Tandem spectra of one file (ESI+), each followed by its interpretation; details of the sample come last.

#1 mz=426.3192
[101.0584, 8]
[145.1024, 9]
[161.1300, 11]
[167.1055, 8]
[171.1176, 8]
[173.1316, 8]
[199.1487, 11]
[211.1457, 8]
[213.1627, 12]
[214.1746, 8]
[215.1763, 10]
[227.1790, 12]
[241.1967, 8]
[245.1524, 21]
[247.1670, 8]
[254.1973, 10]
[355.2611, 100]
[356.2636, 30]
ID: [M+NH4]+ of C24H40O5: cholic acid, CC(CCC(=O)O)C1CCC2C3C(O)CC4CC(O)CCC4(C)C3CC(O)C12C, or an isomer much like it. RT = 305 s.
Candidates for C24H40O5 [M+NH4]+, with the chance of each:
  cholic acid, CC(CCC(=O)O)C1CCC2C3C(O)CC4CC(O)CCC4(C)C3CC(O)C12C, p=33%
  CC(CCC(=O)O)C1C(O)CC2C3C(O)CC4CCCCC4(C)C3CC(O)C21C, p=6%
  CC(CCC(=O)O)C1CC(O)C2C3CCC4CC(O)CCC4(C)C3C(O)CC12C, p=6%
  avicholic acid, CC(CCC(=O)O)C1C(O)CC2C3C(O)CC4CC(O)CCC4(C)C3CCC21C, p=5%
  CC(CCC(=O)O)C1CCC2C3C(O)CC4CC(O)CCC4(C)C3C(O)CC12C, p=3%
  something else, p=47%
Assigned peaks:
  167.1055 = C10H15O2+
  171.1176 = C13H15+
  173.1316 = C13H17+
  199.1487 = C15H19+
  213.1627 = C16H21+
  227.1790 = C17H23+ (loss of C7H21NO5)
  355.2611 = C24H35O2+ (loss of H9NO3)

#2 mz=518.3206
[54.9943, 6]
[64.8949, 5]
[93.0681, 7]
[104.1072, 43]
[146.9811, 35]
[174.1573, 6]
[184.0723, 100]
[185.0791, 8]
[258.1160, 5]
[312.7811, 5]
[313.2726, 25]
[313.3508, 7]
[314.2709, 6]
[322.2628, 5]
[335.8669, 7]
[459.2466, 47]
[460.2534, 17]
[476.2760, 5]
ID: Composition C24H50NNaO7P+; not identified further. RT = 358 s.
Assigned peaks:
  104.1072 = C5H14NO+
  146.9811 = C2H5NaO4P+
  185.0791 = C7H14NaO4+
  313.2726 = C19H37O3+
  459.2466 = C21H41NaO7P+ (loss of C3H9N)
  476.2760 = C21H44NNaO7P+ (loss of C3H6)

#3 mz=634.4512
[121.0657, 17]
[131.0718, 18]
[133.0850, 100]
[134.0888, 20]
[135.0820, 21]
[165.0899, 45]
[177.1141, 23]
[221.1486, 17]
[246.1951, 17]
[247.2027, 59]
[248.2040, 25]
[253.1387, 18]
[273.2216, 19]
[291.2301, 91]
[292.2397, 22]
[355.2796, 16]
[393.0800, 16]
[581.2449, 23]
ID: Composition C33H64NO10+; not identified further. RT = 402 s.
Assigned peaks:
  121.0657 = C8H9O+
  133.0850 = C6H13O3+
  165.0899 = C10H13O2+
  177.1141 = C11H15NO+•
  273.2216 = C19H29O+
  291.2301 = C19H31O2+
  292.2397 = C19H32O2+•

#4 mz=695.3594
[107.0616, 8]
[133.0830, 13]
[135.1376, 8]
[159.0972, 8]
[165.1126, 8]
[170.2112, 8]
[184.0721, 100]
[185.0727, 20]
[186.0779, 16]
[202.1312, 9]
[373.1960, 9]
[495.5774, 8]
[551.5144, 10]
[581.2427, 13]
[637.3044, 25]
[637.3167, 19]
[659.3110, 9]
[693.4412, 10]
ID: No confident match or formula. RT = 457 s

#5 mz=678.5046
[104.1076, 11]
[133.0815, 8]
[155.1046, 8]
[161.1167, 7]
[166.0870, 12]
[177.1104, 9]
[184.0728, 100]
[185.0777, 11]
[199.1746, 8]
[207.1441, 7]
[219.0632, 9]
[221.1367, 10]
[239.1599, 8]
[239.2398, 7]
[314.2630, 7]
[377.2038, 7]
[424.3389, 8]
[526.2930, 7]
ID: phosphatidylcholine; PC 28:0; C36H72NO8P; [M+H]+. RT = 491 s.
Assigned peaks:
  104.1076 = C5H14NO+
  161.1167 = C8H17O3+
  166.0870 = C9H12NO2+
  184.0728 = C5H15NO4P+
  219.0632 = C5H16O7P+
  424.3389 = C25H46NO4+

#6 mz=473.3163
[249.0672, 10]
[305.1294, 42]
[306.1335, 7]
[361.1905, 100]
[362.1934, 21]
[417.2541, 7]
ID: Ion C29H46O3P+, likely [M+H]+ of C29H45O3P; structure open. RT = 538 s.
Candidates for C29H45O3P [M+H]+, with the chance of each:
  CC(C)(C)c1ccc(OP(C)(=O)Oc2ccc(C(C)(C)C)cc2C(C)(C)C)c(C(C)(C)C)c1, p=25%
  bis(2,4-ditert-butylphenyl) methyl phosphite, COP(Oc1ccc(C(C)(C)C)cc1C(C)(C)C)Oc1ccc(C(C)(C)C)cc1C(C)(C)C, p=14%
  Cc1cc(C(C)(C)C)c(OP(O)Oc2ccc(C(C)(C)C)cc2C(C)(C)C)c(C(C)(C)C)c1, p=11%
  something else, p=50%
Assigned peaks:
  249.0672 = C13H14O3P+
  305.1294 = C17H22O3P+ (loss of C12H24)
  361.1905 = C21H30O3P+ (loss of C8H16)
  417.2541 = C25H38O3P+ (loss of C4H8)

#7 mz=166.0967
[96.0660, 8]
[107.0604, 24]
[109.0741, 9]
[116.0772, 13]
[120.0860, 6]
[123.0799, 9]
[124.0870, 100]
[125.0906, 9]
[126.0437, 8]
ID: Ion C8H12N3O+, likely [M+H]+ of C8H11N3O; structure open. RT = 580 s.
Candidates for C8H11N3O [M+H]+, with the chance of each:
  N-(4,6-dimethylpyrimidin-2-yl)acetamide, CC(=O)Nc1nc(C)cc(C)n1, p=18%
  something else, p=82%
Assigned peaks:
  107.0604 = C6H7N2+ (loss of C2H5NO)
  124.0870 = C6H10N3+ (loss of C2H2O)

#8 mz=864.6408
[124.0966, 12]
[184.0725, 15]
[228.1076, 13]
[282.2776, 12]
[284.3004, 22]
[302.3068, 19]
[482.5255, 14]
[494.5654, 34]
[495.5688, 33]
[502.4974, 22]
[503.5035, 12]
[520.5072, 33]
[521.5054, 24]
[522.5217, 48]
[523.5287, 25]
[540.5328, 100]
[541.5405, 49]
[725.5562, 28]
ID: Ion C46H90NO13+, likely [M+H]+ of C46H89NO13; structure open. RT = 588 s.
Assigned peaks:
  184.0725 = C9H12O4+•
  228.1076 = C7H18NO7+
  282.2776 = C18H36NO+
  302.3068 = C18H40NO2+
  494.5654 = C34H72N+
  502.4974 = C34H64NO+
  520.5072 = C34H66NO2+
  522.5217 = C34H68NO2+
  540.5328 = C34H70NO3+

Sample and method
Species named by the depositors: Pseudomonas aeruginosa group
Instrument: maXis
Material: sputum (uncultured)
Health: cystic fibrosis
Study: WinCF pH Experiments
Repository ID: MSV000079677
